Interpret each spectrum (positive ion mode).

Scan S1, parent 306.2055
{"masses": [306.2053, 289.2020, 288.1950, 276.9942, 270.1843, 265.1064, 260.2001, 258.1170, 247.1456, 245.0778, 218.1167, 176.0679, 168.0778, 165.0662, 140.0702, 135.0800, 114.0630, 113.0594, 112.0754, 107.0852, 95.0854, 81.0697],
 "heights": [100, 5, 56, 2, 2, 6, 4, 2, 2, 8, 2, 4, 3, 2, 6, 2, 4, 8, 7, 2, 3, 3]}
Composition C18H28NO3+; not identified further. (p = 1.00). Retention time: 3.8 min.
Assigned peaks: 81.0697 = C6H9+; 95.0854 = C7H11+; 112.0754 = C6H10NO+; 113.0594 = C6H9O2+; 140.0702 = C7H10NO2+; 218.1167 = C13H16NO2+; 260.2001 = C17H26NO+; 270.1843 = C18H24NO+; 288.1950 = C18H26NO2+; 306.2053 = C18H28NO3+ (precursor)

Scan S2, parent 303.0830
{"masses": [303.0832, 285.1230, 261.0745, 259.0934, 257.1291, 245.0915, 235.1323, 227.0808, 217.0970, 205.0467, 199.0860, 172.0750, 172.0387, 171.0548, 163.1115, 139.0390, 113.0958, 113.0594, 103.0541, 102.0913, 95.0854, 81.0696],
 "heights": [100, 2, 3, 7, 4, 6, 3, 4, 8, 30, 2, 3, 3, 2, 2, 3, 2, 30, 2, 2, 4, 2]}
Likely formula C14H16O6 ([M+Na]+, ion C14H16NaO6+). (p = 0.98). Retention time: 3.8 min.
Assigned peaks: 81.0696 = C6H9+; 95.0854 = C7H11+; 103.0541 = C8H7+; 113.0594 = C6H9O2+; 113.0958 = C7H13O+; 139.0390 = C7H7O3+; 163.1115 = C11H15O+; 205.0467 = C9H10NaO4+; 259.0934 = C13H16NaO4+; 261.0745 = C14H13O5+; 303.0832 = C14H16NaO6+ (precursor)

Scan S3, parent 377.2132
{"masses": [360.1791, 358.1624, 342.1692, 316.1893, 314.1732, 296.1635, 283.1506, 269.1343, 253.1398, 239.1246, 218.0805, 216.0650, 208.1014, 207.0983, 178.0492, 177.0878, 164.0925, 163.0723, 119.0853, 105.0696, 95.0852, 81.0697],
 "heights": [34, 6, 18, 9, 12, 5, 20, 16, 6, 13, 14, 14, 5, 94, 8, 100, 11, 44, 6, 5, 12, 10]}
C14H28N6O6, [M+H]+: COCN(CO)c1nc(N(COC)COC)nc(N(COC)COC)n1 or an isomer (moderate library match). Retention time: 3.8 min.
Assigned peaks: 81.0697 = C6H9+; 95.0852 = C7H11+; 105.0696 = C8H9+; 119.0853 = C9H11+; 163.0723 = C6H7N6+; 177.0878 = C7H9N6+; 207.0983 = C8H11N6O+; 283.1506 = C11H19N6O3+

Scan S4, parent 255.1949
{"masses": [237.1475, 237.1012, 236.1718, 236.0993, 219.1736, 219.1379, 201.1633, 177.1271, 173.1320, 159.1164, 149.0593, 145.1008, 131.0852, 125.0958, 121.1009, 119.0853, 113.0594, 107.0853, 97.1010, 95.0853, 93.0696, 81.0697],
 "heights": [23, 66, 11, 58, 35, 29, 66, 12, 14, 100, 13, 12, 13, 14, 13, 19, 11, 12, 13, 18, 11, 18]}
Composition C15H27O3+; not identified further. (p = 0.99). Retention time: 3.9 min.
Assigned peaks: 81.0697 = C6H9+; 93.0696 = C7H9+; 95.0853 = C7H11+; 97.1010 = C7H13+; 107.0853 = C8H11+; 113.0594 = C6H9O2+; 119.0853 = C9H11+; 125.0958 = C8H13O+; 131.0852 = C10H11+; 159.1164 = C12H15+; 173.1320 = C13H17+; 177.1271 = C12H17O+; 201.1633 = C15H21+; 219.1736 = C15H23O+
Possible structures for C15H26O3 [M+H]+ (probability): 0.14 CC1=CCC2C(CC2(C)CO)C(C)(O)CCC1O; 0.13 Trichocarane b, CC(C)C1(O)C(O)CC2(C)CC=C(CO)CCC21; 0.03 Pulicanadienol, CC(C)C1C=CC(C)(O)CCC=C(CO)CC1O; 0.70 something else

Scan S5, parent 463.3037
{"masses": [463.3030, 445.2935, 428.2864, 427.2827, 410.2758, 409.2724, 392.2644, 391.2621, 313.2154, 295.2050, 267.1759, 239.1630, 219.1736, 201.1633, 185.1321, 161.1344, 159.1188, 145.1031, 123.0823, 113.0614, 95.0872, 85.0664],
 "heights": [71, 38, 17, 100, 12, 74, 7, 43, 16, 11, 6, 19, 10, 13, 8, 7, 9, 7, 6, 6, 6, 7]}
Likely formula C27H42O6 ([M+H]+, ion C27H43O6+). (p = 0.87). Retention time: 3.9 min.
Assigned peaks: 185.1321 = C14H17+; 201.1633 = C15H21+; 219.1736 = C15H23O+; 239.1630 = C14H23O3+; 313.2154 = C21H29O2+; 391.2621 = C27H35O2+; 409.2724 = C27H37O3+; 427.2827 = C27H39O4+; 445.2935 = C27H41O5+; 463.3030 = C27H43O6+ (precursor)

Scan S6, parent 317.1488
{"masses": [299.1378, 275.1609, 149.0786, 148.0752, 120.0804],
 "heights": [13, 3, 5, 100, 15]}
Tentative composition C17H21N2O4+. (p = 0.81). Retention time: 3.9 min.
Assigned peaks: 120.0804 = C8H10N+; 148.0752 = C9H10NO+; 299.1378 = C17H19N2O3+

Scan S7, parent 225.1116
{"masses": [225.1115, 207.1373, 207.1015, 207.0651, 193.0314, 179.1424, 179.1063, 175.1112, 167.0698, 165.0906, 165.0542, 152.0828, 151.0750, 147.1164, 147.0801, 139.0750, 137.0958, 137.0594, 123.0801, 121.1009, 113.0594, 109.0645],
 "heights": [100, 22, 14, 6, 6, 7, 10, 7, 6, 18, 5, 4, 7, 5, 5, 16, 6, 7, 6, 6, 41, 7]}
Composition C12H17O4+; not identified further. (p = 1.00). Retention time: 3.9 min.
Assigned peaks: 109.0645 = C7H9O+; 113.0594 = C6H9O2+; 123.0801 = C8H11O+; 137.0594 = C8H9O2+; 137.0958 = C9H13O+; 139.0750 = C8H11O2+; 147.0801 = C10H11O+; 147.1164 = C11H15+; 151.0750 = C9H11O2+; 152.0828 = C9H12O2+•; 165.0542 = C9H9O3+; 165.0906 = C10H13O2+; 167.0698 = C9H11O3+; 179.1063 = C11H15O2+; 207.1015 = C12H15O3+; 225.1115 = C12H17O4+ (precursor)

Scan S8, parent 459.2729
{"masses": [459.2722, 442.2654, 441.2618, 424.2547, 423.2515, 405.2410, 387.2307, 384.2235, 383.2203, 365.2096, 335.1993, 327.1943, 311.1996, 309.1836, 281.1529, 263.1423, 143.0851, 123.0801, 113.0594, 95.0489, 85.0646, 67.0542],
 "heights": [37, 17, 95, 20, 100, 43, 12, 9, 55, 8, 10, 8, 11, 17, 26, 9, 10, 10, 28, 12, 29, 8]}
Composition C27H39O6+; not identified further. Likely class: Steroids and steroid derivatives. (p = 0.99). Retention time: 3.9 min.
Assigned peaks: 67.0542 = C5H7+; 85.0646 = C5H9O+; 95.0489 = C6H7O+; 113.0594 = C6H9O2+; 123.0801 = C8H11O+; 143.0851 = C11H11+; 281.1529 = C19H21O2+; 309.1836 = C21H25O2+; 311.1996 = C21H27O2+; 327.1943 = C21H27O3+; 365.2096 = C24H29O3+; 383.2203 = C24H31O4+; 387.2307 = C27H31O2+; 405.2410 = C27H33O3+; 423.2515 = C27H35O4+; 441.2618 = C27H37O5+; 459.2722 = C27H39O6+ (precursor)

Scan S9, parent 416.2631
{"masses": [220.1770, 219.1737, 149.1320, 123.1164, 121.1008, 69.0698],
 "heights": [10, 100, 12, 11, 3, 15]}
Likely formula C21H34O7 ([M+NH4]+, ion C21H38NO7+). (p = 0.93). Retention time: 3.9 min.
Assigned peaks: 69.0698 = C5H9+; 123.1164 = C9H15+; 149.1320 = C11H17+; 219.1737 = C15H23O+

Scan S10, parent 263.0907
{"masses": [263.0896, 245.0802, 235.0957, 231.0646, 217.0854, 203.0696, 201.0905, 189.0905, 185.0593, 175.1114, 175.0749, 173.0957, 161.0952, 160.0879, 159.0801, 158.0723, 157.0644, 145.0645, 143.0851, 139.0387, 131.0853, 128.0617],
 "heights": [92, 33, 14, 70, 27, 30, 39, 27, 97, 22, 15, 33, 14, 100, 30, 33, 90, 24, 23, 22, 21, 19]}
Composition C14H15O5+; not identified further. (p = 0.99). Retention time: 3.9 min.
Assigned peaks: 128.0617 = C10H8+•; 131.0853 = C10H11+; 139.0387 = C7H7O3+; 143.0851 = C11H11+; 145.0645 = C10H9O+; 157.0644 = C11H9O+; 158.0723 = C11H10O+•; 159.0801 = C11H11O+; 160.0879 = C11H12O+•; 161.0952 = C11H13O+; 173.0957 = C12H13O+; 175.0749 = C11H11O2+; 175.1114 = C12H15O+; 185.0593 = C12H9O2+; 189.0905 = C12H13O2+; 201.0905 = C13H13O2+; 203.0696 = C12H11O3+; 217.0854 = C13H13O3+; 231.0646 = C13H11O4+; 235.0957 = C13H15O4+; 245.0802 = C14H13O4+; 263.0896 = C14H15O5+ (precursor)
Possible structures for C14H14O5 [M+H]+ (probability): 0.06 COc1cc(C)c2c(c1)C1OC(=O)CC1(C)OC2=O; 0.05 COC(=O)C12CC(=O)OC1c1cc(OC)ccc1C2; 0.05 CC=C1C(=O)OC23C=CC4C(OC)=COC(OC12)C43 (in silico); 0.03 COC(=O)C1=CC2C=C(C)C1C1(CCC(=O)O1)C2=O; 0.81 something else

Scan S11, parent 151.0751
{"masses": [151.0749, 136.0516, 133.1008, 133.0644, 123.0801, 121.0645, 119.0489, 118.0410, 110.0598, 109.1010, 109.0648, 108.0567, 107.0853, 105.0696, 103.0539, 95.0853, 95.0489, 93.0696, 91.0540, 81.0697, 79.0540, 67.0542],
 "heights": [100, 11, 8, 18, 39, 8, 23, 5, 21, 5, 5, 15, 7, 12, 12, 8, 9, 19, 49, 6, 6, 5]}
Composition C9H11O2+; not identified further. (p = 1.00). Retention time: 3.9 min.
Assigned peaks: 67.0542 = C5H7+; 79.0540 = C6H7+; 81.0697 = C6H9+; 91.0540 = C7H7+; 93.0696 = C7H9+; 95.0489 = C6H7O+; 95.0853 = C7H11+; 103.0539 = C8H7+; 105.0696 = C8H9+; 107.0853 = C8H11+; 108.0567 = C7H8O+•; 109.0648 = C7H9O+; 118.0410 = C8H6O+•; 119.0489 = C8H7O+; 121.0645 = C8H9O+; 123.0801 = C8H11O+; 133.0644 = C9H9O+; 136.0516 = C8H8O2+•; 151.0749 = C9H11O2+ (precursor)

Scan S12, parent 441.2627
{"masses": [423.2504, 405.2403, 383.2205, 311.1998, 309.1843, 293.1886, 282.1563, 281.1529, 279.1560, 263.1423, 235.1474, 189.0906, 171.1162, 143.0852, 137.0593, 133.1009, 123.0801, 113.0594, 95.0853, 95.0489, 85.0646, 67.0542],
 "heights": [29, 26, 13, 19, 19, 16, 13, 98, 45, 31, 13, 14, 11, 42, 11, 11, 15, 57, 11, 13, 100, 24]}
Composition C27H37O5+; not identified further. (p = 1.00). Retention time: 3.9 min.
Assigned peaks: 67.0542 = C5H7+; 85.0646 = C5H9O+; 95.0489 = C6H7O+; 95.0853 = C7H11+; 113.0594 = C6H9O2+; 123.0801 = C8H11O+; 133.1009 = C10H13+; 137.0593 = C8H9O2+; 143.0852 = C11H11+; 171.1162 = C13H15+; 189.0906 = C12H13O2+; 235.1474 = C18H19+; 263.1423 = C19H19O+; 281.1529 = C19H21O2+; 293.1886 = C21H25O+; 309.1843 = C21H25O2+; 311.1998 = C21H27O2+; 383.2205 = C24H31O4+; 405.2403 = C27H33O3+; 423.2504 = C27H35O4+

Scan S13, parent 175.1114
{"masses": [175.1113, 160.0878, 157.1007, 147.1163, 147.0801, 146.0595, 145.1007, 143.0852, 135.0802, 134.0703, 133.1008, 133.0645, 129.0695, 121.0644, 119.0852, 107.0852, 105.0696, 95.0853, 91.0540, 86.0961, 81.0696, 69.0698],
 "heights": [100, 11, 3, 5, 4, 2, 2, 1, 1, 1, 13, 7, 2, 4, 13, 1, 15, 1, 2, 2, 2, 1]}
The ion is best explained as C12H15O+. May be an in-source fragment of S10. Retention time: 3.9 min.
Assigned peaks: 69.0698 = C5H9+; 81.0696 = C6H9+; 91.0540 = C7H7+; 95.0853 = C7H11+; 105.0696 = C8H9+; 107.0852 = C8H11+; 119.0852 = C9H11+; 121.0644 = C8H9O+; 129.0695 = C10H9+; 133.0645 = C9H9O+; 133.1008 = C10H13+; 135.0802 = C9H11O+; 143.0852 = C11H11+; 145.1007 = C11H13+; 147.0801 = C10H11O+; 147.1163 = C11H15+; 157.1007 = C12H13+; 160.0878 = C11H12O+•; 175.1113 = C12H15O+ (precursor)

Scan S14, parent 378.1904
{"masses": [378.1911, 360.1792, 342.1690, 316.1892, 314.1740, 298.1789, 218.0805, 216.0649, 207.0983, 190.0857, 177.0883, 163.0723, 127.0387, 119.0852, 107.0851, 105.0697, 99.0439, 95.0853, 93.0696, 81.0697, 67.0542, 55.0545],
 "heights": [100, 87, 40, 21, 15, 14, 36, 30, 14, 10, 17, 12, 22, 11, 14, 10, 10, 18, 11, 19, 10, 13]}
Tentative composition C20H28NO6+. (p = 0.78). Retention time: 3.9 min.
Assigned peaks: 55.0545 = C4H7+; 67.0542 = C5H7+; 81.0697 = C6H9+; 93.0696 = C7H9+; 95.0853 = C7H11+; 99.0439 = C5H7O2+; 105.0697 = C8H9+; 107.0851 = C8H11+; 119.0852 = C9H11+; 127.0387 = C6H7O3+; 190.0857 = C11H12NO2+; 216.0649 = C12H10NO3+; 218.0805 = C12H12NO3+; 298.1789 = C19H24NO2+; 314.1740 = C19H24NO3+; 316.1892 = C19H26NO3+; 342.1690 = C20H24NO4+; 360.1792 = C20H26NO5+; 378.1911 = C20H28NO6+ (precursor)

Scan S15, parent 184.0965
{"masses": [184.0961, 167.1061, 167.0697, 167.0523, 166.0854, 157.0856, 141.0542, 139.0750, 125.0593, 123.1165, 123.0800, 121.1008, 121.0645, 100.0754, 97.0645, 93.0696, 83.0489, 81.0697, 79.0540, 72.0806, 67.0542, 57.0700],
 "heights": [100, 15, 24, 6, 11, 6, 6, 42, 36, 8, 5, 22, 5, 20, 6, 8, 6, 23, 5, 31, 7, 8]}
Likely formula C9H13NO3 ([M+H]+, ion C9H14NO3+). (p = 0.85). Retention time: 4.0 min.
Assigned peaks: 57.0700 = C4H9+; 67.0542 = C5H7+; 72.0806 = C4H10N+; 79.0540 = C6H7+; 81.0697 = C6H9+; 83.0489 = C5H7O+; 93.0696 = C7H9+; 97.0645 = C6H9O+; 100.0754 = C5H10NO+; 121.0645 = C8H9O+; 123.0800 = C8H11O+; 125.0593 = C7H9O2+; 139.0750 = C8H11O2+; 141.0542 = C7H9O3+; 157.0856 = C8H13O3+; 166.0854 = C9H12NO2+; 167.0697 = C9H11O3+; 184.0961 = C9H14NO3+ (precursor)
Possible structures for C9H13NO3 [M+H]+ (probability): 0.25 3-Aipta, CC(=O)C1=C(O)C(C(C)C)NC1=O; 0.09 5-ethyl-3-(1-hydroxyethylidene)piperidine-2,4-dione, CCC1CNC(=O)C(=C(C)O)C1=O; 0.66 something else

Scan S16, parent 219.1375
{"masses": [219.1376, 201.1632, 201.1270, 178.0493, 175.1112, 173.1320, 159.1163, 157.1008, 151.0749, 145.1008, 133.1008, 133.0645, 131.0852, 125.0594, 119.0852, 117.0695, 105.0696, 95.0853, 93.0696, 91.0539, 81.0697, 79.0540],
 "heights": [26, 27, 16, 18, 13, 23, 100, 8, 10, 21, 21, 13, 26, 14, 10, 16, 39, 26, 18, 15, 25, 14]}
Composition C14H19O2+; not identified further. (p = 1.00). Retention time: 4.0 min.
Assigned peaks: 79.0540 = C6H7+; 81.0697 = C6H9+; 91.0539 = C7H7+; 93.0696 = C7H9+; 95.0853 = C7H11+; 105.0696 = C8H9+; 117.0695 = C9H9+; 119.0852 = C9H11+; 125.0594 = C7H9O2+; 131.0852 = C10H11+; 133.0645 = C9H9O+; 133.1008 = C10H13+; 145.1008 = C11H13+; 151.0749 = C9H11O2+; 157.1008 = C12H13+; 159.1163 = C12H15+; 173.1320 = C13H17+; 175.1112 = C12H15O+; 201.1270 = C14H17O+; 219.1376 = C14H19O2+ (precursor)

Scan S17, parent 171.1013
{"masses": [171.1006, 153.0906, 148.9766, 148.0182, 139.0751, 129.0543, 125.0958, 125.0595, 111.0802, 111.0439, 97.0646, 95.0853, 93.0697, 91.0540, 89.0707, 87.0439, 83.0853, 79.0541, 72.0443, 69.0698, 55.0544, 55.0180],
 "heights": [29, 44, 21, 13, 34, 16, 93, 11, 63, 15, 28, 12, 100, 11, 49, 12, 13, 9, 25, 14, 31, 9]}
Composition C9H15O3+; not identified further. (p = 1.00). Retention time: 4.0 min.
Assigned peaks: 55.0180 = C3H3O+; 55.0544 = C4H7+; 69.0698 = C5H9+; 79.0541 = C6H7+; 83.0853 = C6H11+; 87.0439 = C4H7O2+; 91.0540 = C7H7+; 93.0697 = C7H9+; 95.0853 = C7H11+; 97.0646 = C6H9O+; 111.0439 = C6H7O2+; 111.0802 = C7H11O+; 125.0595 = C7H9O2+; 125.0958 = C8H13O+; 129.0543 = C6H9O3+; 139.0751 = C8H11O2+; 153.0906 = C9H13O2+; 171.1006 = C9H15O3+ (precursor)

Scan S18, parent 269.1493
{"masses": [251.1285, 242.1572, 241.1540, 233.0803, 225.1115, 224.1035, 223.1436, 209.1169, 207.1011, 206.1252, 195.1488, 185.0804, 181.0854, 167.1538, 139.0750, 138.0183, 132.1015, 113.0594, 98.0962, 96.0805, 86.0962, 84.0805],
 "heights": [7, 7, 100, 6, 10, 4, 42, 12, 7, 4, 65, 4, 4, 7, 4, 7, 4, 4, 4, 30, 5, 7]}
Likely formula C13H20N2O4 ([M+H]+, ion C13H21N2O4+). (p = 0.93). Retention time: 4.0 min.
Assigned peaks: 84.0805 = C5H10N+; 86.0962 = C5H12N+; 96.0805 = C6H10N+; 98.0962 = C6H12N+; 132.1015 = C6H14NO2+; 138.0183 = C6H4NO3+; 139.0750 = C8H11O2+; 167.1538 = C10H19N2+; 181.0854 = C10H13O3+; 185.0804 = C9H13O4+; 195.1488 = C11H19N2O+; 207.1011 = C12H15O3+; 209.1169 = C12H17O3+; 223.1436 = C12H19N2O2+; 225.1115 = C12H17O4+; 241.1540 = C12H21N2O3+
Possible structures for C13H20N2O4 [M+H]+ (probability): 0.25 Gramipiperazine B, CCC(C)C1NC(=O)C2CCCC(C(=O)O)N2C1=O; 0.03 CC(C)CC1NC(=O)C2CCCC(C(=O)O)N2C1=O (in silico); 0.72 something else

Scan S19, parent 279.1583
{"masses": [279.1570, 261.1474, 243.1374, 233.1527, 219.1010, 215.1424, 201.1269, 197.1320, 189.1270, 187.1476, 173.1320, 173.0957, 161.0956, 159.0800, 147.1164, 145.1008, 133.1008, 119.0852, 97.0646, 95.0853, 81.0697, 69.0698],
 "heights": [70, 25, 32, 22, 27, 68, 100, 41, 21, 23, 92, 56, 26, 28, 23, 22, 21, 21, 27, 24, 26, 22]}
Likely formula C16H22O4 ([M+H]+, ion C16H23O4+). (p = 0.91). Retention time: 4.0 min.
Assigned peaks: 69.0698 = C5H9+; 81.0697 = C6H9+; 95.0853 = C7H11+; 97.0646 = C6H9O+; 119.0852 = C9H11+; 133.1008 = C10H13+; 145.1008 = C11H13+; 147.1164 = C11H15+; 159.0800 = C11H11O+; 161.0956 = C11H13O+; 173.0957 = C12H13O+; 173.1320 = C13H17+; 187.1476 = C14H19+; 189.1270 = C13H17O+; 197.1320 = C15H17+; 201.1269 = C14H17O+; 215.1424 = C15H19O+; 219.1010 = C13H15O3+; 233.1527 = C15H21O2+; 243.1374 = C16H19O2+; 261.1474 = C16H21O3+; 279.1570 = C16H23O4+ (precursor)

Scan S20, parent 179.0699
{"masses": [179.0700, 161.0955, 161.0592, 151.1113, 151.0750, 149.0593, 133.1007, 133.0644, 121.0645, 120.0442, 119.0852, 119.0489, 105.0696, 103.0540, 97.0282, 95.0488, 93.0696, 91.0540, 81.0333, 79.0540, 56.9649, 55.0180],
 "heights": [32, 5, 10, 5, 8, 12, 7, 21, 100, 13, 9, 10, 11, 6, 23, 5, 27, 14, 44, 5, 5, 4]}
Composition C10H11O3+; not identified further. (p = 0.99). Retention time: 4.0 min.
Assigned peaks: 55.0180 = C3H3O+; 79.0540 = C6H7+; 81.0333 = C5H5O+; 91.0540 = C7H7+; 93.0696 = C7H9+; 95.0488 = C6H7O+; 97.0282 = C5H5O2+; 103.0540 = C8H7+; 105.0696 = C8H9+; 119.0489 = C8H7O+; 121.0645 = C8H9O+; 133.0644 = C9H9O+; 149.0593 = C9H9O2+; 151.0750 = C9H11O2+; 161.0592 = C10H9O2+; 179.0700 = C10H11O3+ (precursor)

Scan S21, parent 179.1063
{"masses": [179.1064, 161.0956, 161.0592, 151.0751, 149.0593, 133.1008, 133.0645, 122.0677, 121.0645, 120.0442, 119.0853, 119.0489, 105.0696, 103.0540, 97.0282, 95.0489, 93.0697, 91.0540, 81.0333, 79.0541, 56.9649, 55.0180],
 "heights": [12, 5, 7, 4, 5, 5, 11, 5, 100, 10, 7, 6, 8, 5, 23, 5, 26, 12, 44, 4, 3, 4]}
Composition C11H15O2+; not identified further. (p = 1.00). Retention time: 4.1 min.
Assigned peaks: 79.0541 = C6H7+; 81.0333 = C5H5O+; 91.0540 = C7H7+; 93.0697 = C7H9+; 95.0489 = C6H7O+; 97.0282 = C5H5O2+; 103.0540 = C8H7+; 105.0696 = C8H9+; 119.0489 = C8H7O+; 119.0853 = C9H11+; 121.0645 = C8H9O+; 133.0645 = C9H9O+; 133.1008 = C10H13+; 149.0593 = C9H9O2+; 151.0751 = C9H11O2+; 161.0956 = C11H13O+; 179.1064 = C11H15O2+ (precursor)

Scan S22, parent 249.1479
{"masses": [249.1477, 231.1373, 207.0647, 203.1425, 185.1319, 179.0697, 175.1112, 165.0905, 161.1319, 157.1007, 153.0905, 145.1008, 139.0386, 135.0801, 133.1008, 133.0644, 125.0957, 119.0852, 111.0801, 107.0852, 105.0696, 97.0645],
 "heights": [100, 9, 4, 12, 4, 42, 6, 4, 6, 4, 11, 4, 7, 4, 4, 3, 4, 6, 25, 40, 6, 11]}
Composition C15H21O3+; not identified further. (p = 1.00). Retention time: 4.1 min.
Assigned peaks: 97.0645 = C6H9O+; 105.0696 = C8H9+; 107.0852 = C8H11+; 111.0801 = C7H11O+; 119.0852 = C9H11+; 125.0957 = C8H13O+; 133.0644 = C9H9O+; 133.1008 = C10H13+; 135.0801 = C9H11O+; 139.0386 = C7H7O3+; 145.1008 = C11H13+; 153.0905 = C9H13O2+; 157.1007 = C12H13+; 161.1319 = C12H17+; 165.0905 = C10H13O2+; 175.1112 = C12H15O+; 179.0697 = C10H11O3+; 185.1319 = C14H17+; 203.1425 = C14H19O+; 231.1373 = C15H19O2+; 249.1477 = C15H21O3+ (precursor)

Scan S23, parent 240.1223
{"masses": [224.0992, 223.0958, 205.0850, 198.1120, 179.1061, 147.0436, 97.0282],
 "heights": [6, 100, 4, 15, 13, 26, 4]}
Composition C12H18NO4+; not identified further. (p = 1.00). Retention time: 4.1 min.
Assigned peaks: 147.0436 = C9H7O2+; 179.1061 = C11H15O2+; 198.1120 = C10H16NO3+; 223.0958 = C12H15O4+

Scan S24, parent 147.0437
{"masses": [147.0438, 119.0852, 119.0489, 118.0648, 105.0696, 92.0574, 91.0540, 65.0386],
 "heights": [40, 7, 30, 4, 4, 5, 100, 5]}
Composition C9H7O2+; not identified further. (p = 1.00). Retention time: 4.1 min.
Assigned peaks: 65.0386 = C5H5+; 91.0540 = C7H7+; 119.0489 = C8H7O+; 147.0438 = C9H7O2+ (precursor)

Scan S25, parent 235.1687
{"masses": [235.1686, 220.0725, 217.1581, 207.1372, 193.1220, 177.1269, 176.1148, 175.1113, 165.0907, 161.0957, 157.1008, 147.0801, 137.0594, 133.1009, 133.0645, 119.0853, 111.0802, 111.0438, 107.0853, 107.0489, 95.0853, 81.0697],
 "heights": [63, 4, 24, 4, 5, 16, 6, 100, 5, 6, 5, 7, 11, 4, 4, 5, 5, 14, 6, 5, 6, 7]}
Composition C15H23O2+; not identified further. (p = 1.00). Retention time: 4.1 min.
Assigned peaks: 81.0697 = C6H9+; 95.0853 = C7H11+; 107.0489 = C7H7O+; 107.0853 = C8H11+; 111.0438 = C6H7O2+; 111.0802 = C7H11O+; 119.0853 = C9H11+; 133.0645 = C9H9O+; 133.1009 = C10H13+; 137.0594 = C8H9O2+; 147.0801 = C10H11O+; 157.1008 = C12H13+; 161.0957 = C11H13O+; 165.0907 = C10H13O2+; 175.1113 = C12H15O+; 177.1269 = C12H17O+; 193.1220 = C12H17O2+; 207.1372 = C13H19O2+; 217.1581 = C15H21O+; 235.1686 = C15H23O2+ (precursor)

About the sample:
Organism or sample type: Alternaria
Instrument: Q Exactive
Time: 3 weeks
Extract: ethyl acetate
Method: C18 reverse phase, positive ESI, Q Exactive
Material: fungal culture extract
Project: Chemical and Genetic Fungal Diversity
